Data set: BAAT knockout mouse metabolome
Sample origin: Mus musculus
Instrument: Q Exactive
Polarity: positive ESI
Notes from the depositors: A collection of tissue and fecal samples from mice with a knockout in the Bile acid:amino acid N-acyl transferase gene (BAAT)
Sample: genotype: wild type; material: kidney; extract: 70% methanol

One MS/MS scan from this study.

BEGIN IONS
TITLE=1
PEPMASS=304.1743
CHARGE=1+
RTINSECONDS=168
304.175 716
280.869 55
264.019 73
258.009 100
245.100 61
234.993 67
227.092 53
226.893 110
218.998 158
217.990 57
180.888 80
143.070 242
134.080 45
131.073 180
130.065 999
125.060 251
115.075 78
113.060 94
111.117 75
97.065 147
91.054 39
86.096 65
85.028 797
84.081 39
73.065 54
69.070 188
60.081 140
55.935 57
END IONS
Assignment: Level 3: CAR 7:1;O2 | C14H25NO6 | [M+H]+. Only the carbons, unsaturation and extra oxygens of the chain are known.
Peak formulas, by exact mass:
- 304.175 = precursor
- 227.092 = C11H15O5+
- 143.070 = C7H11O3+
- 134.080 = C5H12NO3+
- 131.073 = C9H9N+•
- 130.065 = C9H8N+
- 125.060 = C7H9O2+
- 115.075 = C6H11O2+
- 113.060 = C6H9O2+
- 111.117 = C8H15+
- 97.065 = C6H9O+
- 86.096 = C5H12N+
- 85.028 = C4H5O2+
- 73.065 = C4H9O+
- 69.070 = C5H9+
- 60.081 = C3H10N+
